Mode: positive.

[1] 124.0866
strong (>30%): 42.033 [C2H4N+ loss of C4H6N2] 83.060 [C4H7N2+ loss of C2H3N] 124.087 [C6H10N3+ precursor]
medium (5-30%): 55.054 [C4H7+ loss of C2H3N3] 57.935
Annotation?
The ion is C6H10N3+. Confidence 1.00. Observed at 766 s.

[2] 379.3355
strong (>30%): 57.069 [C4H9+] 69.070 [C5H9+]
medium (5-30%): 83.086 [C6H11+] 107.083 135.115 145.102 159.116 [C12H15+] 161.131 [C12H17+] 213.164 [C16H21+] 253.193 309.259 379.333 [C28H43+ precursor]
weak (<5%): 81.069 [C6H9+] 105.069 [C8H9+] 177.162 182.109 215.179 [C16H23+]
Which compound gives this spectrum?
The ion is C28H43+. Confidence 0.99. Observed at 729 s.
Chance of each structure: Ergosterol, CC(C)C(C)C=CC(C)C1CCC2C3=CC=C4CC(O)CCC4(C)C3CCC21C as [M+H-H2O]+ 30%; CC1=C(C=CC2=CCCC3(C)C2CCC3C(C)C=CC(C)C(C)C)CC(O)CC1 as [M+H-H2O]+ 4%; 5alpha-ergosta-7,22-diene-3beta,5-diol, CC(C)C(C)C=CC(C)C1CCC2C3=CCC4(O)CC(O)CCC4(C)C3CCC21C as [M+H-2H2O]+ 4%; CC(C)C(C)C=CC(C)C1CCC2C3C(O)C=C4CC(O)CCC4(C)C3CCC12C as [M+H-2H2O]+ 4%; none of these 58%

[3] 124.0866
strong (>30%): 42.033 [C2H4N+ loss of C4H6N2] 57.934 83.060 [C4H7N2+ loss of C2H3N]
What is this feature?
The ion is C6H10N3+. Likely class: Organonitrogen compounds. Confidence 1.00. Observed at 761 s.

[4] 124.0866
strong (>30%): 42.033 [C2H4N+ loss of C4H6N2]
medium (5-30%): 51.940 67.932
What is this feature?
Likely formula C6H9N3 ([M+H]+, ion C6H10N3+). Confidence 0.97. Observed at 787 s.
Chance of each structure for C6H9N3 [M+H]+: 2,4,6-trimethyl-1,3,5-triazine, Cc1nc(C)nc(C)n1 18%; 2-amino-4,6-dimethylpyrimidine, Cc1cc(C)nc(N)n1 5%; Cyanomethine, Cc1cc(N)nc(C)n1 4%; none of these 73%

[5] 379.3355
strong (>30%): 83.086 [C6H11+] 125.133 [C9H17+] 379.336 [C28H43+ precursor]
medium (5-30%): 57.069 [C4H9+] 69.070 [C5H9+] 95.084 [C7H11+] 145.102 [C11H13+] 159.118 163.146 185.133 [C14H17+] 187.147 [C14H19+] 199.147 [C15H19+] 213.164 241.196 243.212 253.195 [C19H25+] 309.257 [C23H33+ loss of C5H10]
weak (<5%): 295.240
What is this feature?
The ion is C28H43+. Confidence 1.00. Observed at 729 s.
Chance of each structure: Ergosterol, CC(C)C(C)C=CC(C)C1CCC2C3=CC=C4CC(O)CCC4(C)C3CCC21C as [M+H-H2O]+ 43%; CC(C)C(C)C=CC(C)C1CCC2C3=CCC4CC(O)CCC4(C)C3CC(O)C21C as [M+H-2H2O]+ (in silico) 4%; none of these 53%

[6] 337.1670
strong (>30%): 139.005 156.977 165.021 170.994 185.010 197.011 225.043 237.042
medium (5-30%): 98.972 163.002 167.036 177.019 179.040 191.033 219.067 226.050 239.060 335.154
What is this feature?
No annotation. Observed at 777 s.

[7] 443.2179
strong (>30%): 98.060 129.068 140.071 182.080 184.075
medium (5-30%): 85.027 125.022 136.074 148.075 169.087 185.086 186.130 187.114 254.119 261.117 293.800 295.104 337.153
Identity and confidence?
Unassigned. Observed at 747 s.

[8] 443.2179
strong (>30%): 182.081 [C9H12NO3+] 365.148 [C21H21N2O4+ loss of C3H10O2] 383.161 [C21H23N2O5+ loss of C3H8O] 425.207 [C24H29N2O5+ loss of H2O] 443.221 [C24H31N2O6+ precursor]
medium (5-30%): 125.024 [C6H5O3+] 164.070 [C9H10NO2+] 184.076 [C12H10NO+] 253.133 [C16H17N2O+] 379.301 402.763
weak (<5%): 337.153 [C20H21N2O3+] 397.235
Identity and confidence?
The ion is C24H31N2O6+. Confidence 0.96. Observed at 748 s.

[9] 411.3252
strong (>30%): 57.070 [C4H9+] 83.085 [C6H11+] 125.132 [C9H17+] 343.221 365.322 393.311 411.324 [C28H43O2+ precursor]
medium (5-30%): 69.070 [C5H9+] 95.085 [C7H11+] 133.100 [C10H13+] 221.221 241.194 [C18H25+] 269.192 287.202 288.202 341.245 [C23H33O2+ loss of C5H10] 365.279 381.314 [C27H41O+ loss of CH2O]
Best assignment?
The ion is C28H43O2+. Confidence 0.91. Observed at 771 s.
Chance of each structure for C28H44O3 [M+H-H2O]+: 3beta,5alpha-dihydroxyergosta-7,22-dien-6-one, CC(C)C(C)C=CC(C)C1CCC2C3=CC(=O)C4(O)CC(O)CCC4(C)C3CCC21C 15%; Ergosterol peroxide, CC(C)C(C)C=CC(C)C1CCC2C1(C)CCC1C23C=CC2(CC(O)CCC12C)OO3 10%; Ananstrep C, CC(C)C(C)C=CC(C)C1CCC2C3=C(CCC21C)C1(C)CCC(O)CC12OC2C3O 6%; none of these 69%

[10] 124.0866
strong (>30%): 42.034 [C2H4N+ loss of C4H6N2] 124.086 [C6H10N3+ precursor]
medium (5-30%): 53.003 83.060 [C4H7N2+ loss of C2H3N] 97.084 106.065
Which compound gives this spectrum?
Likely formula C6H9N3 ([M+H]+, ion C6H10N3+). Confidence 0.96. Observed at 780 s.
Chance of each structure for C6H9N3 [M+H]+: 2,4,6-trimethyl-1,3,5-triazine, Cc1nc(C)nc(C)n1 15%; Cyanomethine, Cc1cc(N)nc(C)n1 9%; 2,5-dimethylpyrimidin-4-amine, Cc1ncc(C)c(N)n1 3%; none of these 73%

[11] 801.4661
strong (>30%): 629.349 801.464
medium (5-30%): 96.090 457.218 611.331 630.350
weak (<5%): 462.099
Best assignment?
Unknown. Observed at 738 s.

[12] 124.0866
strong (>30%): 42.034 [C2H4N+ loss of C4H6N2] 83.060 [C4H7N2+ loss of C2H3N] 124.086 [C6H10N3+ precursor]
medium (5-30%): 107.061 [C6H7N2+ loss of NH3] 109.052
Annotation?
The ion is C6H10N3+. Confidence 1.00. Observed at 757 s.

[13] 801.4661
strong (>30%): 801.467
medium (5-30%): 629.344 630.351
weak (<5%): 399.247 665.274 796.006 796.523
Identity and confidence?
No confident match or formula. Observed at 738 s.

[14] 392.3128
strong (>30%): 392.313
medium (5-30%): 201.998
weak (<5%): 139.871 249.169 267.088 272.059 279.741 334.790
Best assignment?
No confident match or formula. Observed at 744 s.

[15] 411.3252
strong (>30%): 55.054 [C4H7+] 69.070 [C5H9+]
medium (5-30%): 41.037 43.055 57.070 [C4H9+] 77.036 79.054 [C6H7+] 83.085 [C6H11+] 91.054 [C7H7+] 93.070 [C7H9+] 97.063 107.085 [C8H11+] 129.067 145.101 [C11H13+] 147.115 159.119 168.089 196.110
Identity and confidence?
The ion is C28H43O2+. Confidence 0.94. Observed at 768 s.

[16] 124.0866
strong (>30%): 42.033 [C2H4N+ loss of C4H6N2] 83.060 [C4H7N2+ loss of C2H3N] 124.086 [C6H10N3+ precursor]
medium (5-30%): 66.031
Annotation?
The ion is C6H10N3+. Confidence 1.00. Observed at 787 s.

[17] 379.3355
strong (>30%): 69.070 [C5H9+] 159.116 [C12H15+]
medium (5-30%): 57.069 [C4H9+] 81.069 [C6H9+] 83.085 [C6H11+] 93.071 95.085 [C7H11+] 105.070 [C8H9+] 125.132 [C9H17+] 126.135 145.103 171.115 [C13H15+] 199.147 [C15H19+] 227.178 [C17H23+] 253.195 [C19H25+] 309.259
weak (<5%): 129.069 [C10H9+] 191.176
Annotation?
The ion is C28H43+. Confidence 1.00. Observed at 731 s.
Chance of each structure: Ergosterol, CC(C)C(C)C=CC(C)C1CCC2C3=CC=C4CC(O)CCC4(C)C3CCC21C as [M+H-H2O]+ 26%; CC(C)C(C)C=CC(C)C1CCC2C3C(O)C=C4CC(O)CCC4(C)C3CCC12C as [M+H-2H2O]+ 8%; CC1=C(C=CC2=CCCC3(C)C2CCC3C(C)C=CC(C)C(C)C)CC(O)CC1 as [M+H-H2O]+ 4%; ergosta-7,22-diene-3beta,6beta-diol, CC(C)C(C)C=CC(C)C1CCC2C3=CC(O)C4CC(O)CCC4(C)C3CCC21C as [M+H-2H2O]+ 3%; none of these 59%

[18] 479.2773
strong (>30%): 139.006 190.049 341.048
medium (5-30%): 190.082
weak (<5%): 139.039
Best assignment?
No annotation. Observed at 767 s.

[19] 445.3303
strong (>30%): 55.054 [C4H7+] 57.069 [C4H9+] 69.069 [C5H9+] 81.069 [C6H9+] 98.103 117.069 [C9H9+] 131.086 133.098
medium (5-30%): 41.039 [C3H5+] 83.085 [C6H11+] 83.101 97.100 [C7H13+] 107.084 [C8H11+] 145.100 [C11H13+] 147.116 [C11H15+] 211.146 298.159 306.017
What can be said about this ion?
The ion is C28H45O4+. Confidence 0.92. Observed at 769 s.
Chance of each structure: ecraprost, CCCCCC(O)C=CC1C(CCCCCCC(=O)OCCCC)=C(OC(=O)CCC)CC1O as [M+H-2H2O]+ 17%; Stoloniferone I, C=C(CCC(C)C1CCC2C3CC(O)C4(O)CC=CC(=O)C4(C)C3C(O)CC12C)C(C)C as [M+H]+ 4%; none of these 79%

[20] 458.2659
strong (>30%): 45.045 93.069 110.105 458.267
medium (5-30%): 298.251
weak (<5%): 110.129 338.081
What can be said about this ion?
Unknown. Observed at 740 s.

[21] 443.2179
strong (>30%): 182.081 [C9H12NO3+] 383.158 [C21H23N2O5+ loss of C3H8O]
medium (5-30%): 70.065 [C4H8N+] 184.074 196.110 202.083 243.211 [C18H27+] 337.153 [C20H21N2O3+] 365.152
weak (<5%): 183.084 234.093
Best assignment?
The ion is C24H31N2O6+. Confidence 0.95. Observed at 750 s.

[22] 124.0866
strong (>30%): 42.033 [C2H4N+ loss of C4H6N2] 83.060 [C4H7N2+ loss of C2H3N] 124.085 [C6H10N3+ precursor]
medium (5-30%): 67.935 67.986
What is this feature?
The ion is C6H10N3+. Confidence 1.00. Observed at 750 s.

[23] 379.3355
strong (>30%): 69.069 [C5H9+] 83.085 [C6H11+]
medium (5-30%): 57.070 [C4H9+] 67.053 108.088 123.119 125.130 133.101 [C10H13+] 145.101 [C11H13+] 149.132 [C11H17+] 159.116 [C12H15+] 199.146 253.195 [C19H25+] 255.208 279.835
weak (<5%): 107.085 [C8H11+] 135.116 [C10H15+] 171.116 [C13H15+]
What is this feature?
The ion is C28H43+. Confidence 1.00. Observed at 735 s.
Chance of each structure: Ergosterol, CC(C)C(C)C=CC(C)C1CCC2C3=CC=C4CC(O)CCC4(C)C3CCC21C as [M+H-H2O]+ 26%; CC(C)C(C)C=CC(C)C1CCC2C3C(O)C=C4CC(O)CCC4(C)C3CCC12C as [M+H-2H2O]+ 8%; CC1=C(C=CC2=CCCC3(C)C2CCC3C(C)C=CC(C)C(C)C)CC(O)CC1 as [M+H-H2O]+ 4%; ergosta-7,22-diene-3beta,6beta-diol, CC(C)C(C)C=CC(C)C1CCC2C3=CC(O)C4CC(O)CCC4(C)C3CCC21C as [M+H-2H2O]+ 3%; none of these 59%

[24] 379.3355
strong (>30%): 69.070 [C5H9+]
medium (5-30%): 57.069 [C4H9+] 71.085 [C5H11+] 83.085 [C6H11+] 95.085 [C7H11+] 107.084 [C8H11+] 125.131 [C9H17+] 145.101 [C11H13+] 147.116 [C11H15+] 159.117 [C12H15+] 161.132 [C12H17+] 173.132 [C13H17+] 213.163 [C16H21+] 379.335 [C28H43+ precursor]
weak (<5%): 171.117 [C13H15+] 253.193
Which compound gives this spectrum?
The ion is C28H43+. Confidence 1.00. Observed at 728 s.
Chance of each structure: Ergosterol, CC(C)C(C)C=CC(C)C1CCC2C3=CC=C4CC(O)CCC4(C)C3CCC21C as [M+H-H2O]+ 26%; CC(C)C(C)C=CC(C)C1CCC2C3C(O)C=C4CC(O)CCC4(C)C3CCC12C as [M+H-2H2O]+ 8%; CC1=C(C=CC2=CCCC3(C)C2CCC3C(C)C=CC(C)C(C)C)CC(O)CC1 as [M+H-H2O]+ 4%; ergosta-7,22-diene-3beta,6beta-diol, CC(C)C(C)C=CC(C)C1CCC2C3=CC(O)C4CC(O)CCC4(C)C3CCC21C as [M+H-2H2O]+ 3%; none of these 59%

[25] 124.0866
strong (>30%): 42.033 [C2H4N+ loss of C4H6N2] 67.935
medium (5-30%): 43.028 66.034 [C4H4N+ loss of C2H6N2]
Identity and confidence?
Likely formula C6H9N3 ([M+H]+, ion C6H10N3+). Confidence 0.98. Observed at 750 s.
Chance of each structure for C6H9N3 [M+H]+: 2,4,6-trimethyl-1,3,5-triazine, Cc1nc(C)nc(C)n1 18%; 2-amino-4,6-dimethylpyrimidine, Cc1cc(C)nc(N)n1 5%; Cyanomethine, Cc1cc(N)nc(C)n1 4%; none of these 73%

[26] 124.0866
strong (>30%): 42.033 [C2H4N+ loss of C4H6N2] 124.086 [C6H10N3+ precursor]
medium (5-30%): 78.033 [C5H4N+ loss of CH6N2] 83.061 [C4H7N2+ loss of C2H3N]
weak (<5%): 107.062
Identity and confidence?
The ion is C6H10N3+. Confidence 1.00. Observed at 752 s.

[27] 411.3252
strong (>30%): 43.054 [C3H7+] 57.070 [C4H9+] 69.070 [C5H9+] 83.086 [C6H11+] 95.084 121.099 133.102 [C10H13+] 173.096 [C12H13O+]
medium (5-30%): 183.116 [C14H15+] 185.134 199.148 [C15H19+] 239.175 241.197 251.181 279.215 323.238 323.274 [C24H35+ loss of C4H8O2] 411.322 [C28H43O2+ precursor]
Best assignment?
The ion is C28H43O2+. Confidence 0.96. Observed at 771 s.

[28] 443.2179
strong (>30%): 182.080 [C9H12NO3+] 365.150 [C21H21N2O4+ loss of C3H10O2] 383.160 [C21H23N2O5+ loss of C3H8O] 425.205 [C24H29N2O5+ loss of H2O] 443.216 [C24H31N2O6+ precursor]
medium (5-30%): 69.068 180.062 184.074 335.219 337.154 [C20H21N2O3+] 347.311 365.189 425.304
weak (<5%): 184.963
What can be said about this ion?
The ion is C24H31N2O6+. Confidence 0.96. Observed at 750 s.

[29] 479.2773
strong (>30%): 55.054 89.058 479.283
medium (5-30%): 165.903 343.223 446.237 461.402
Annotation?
No annotation. Observed at 766 s.

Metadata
Species: Aspergillus section Flavi
Acquired on: Agilent Quadrupole Time-of-Flight LC/MS
Extract: isopropanol:ethyl acetate (1:3) with 1% formic acid
Medium: Czapek yeast agar (CYA)
Material: agar culture plugs
Time: 7 days
Study: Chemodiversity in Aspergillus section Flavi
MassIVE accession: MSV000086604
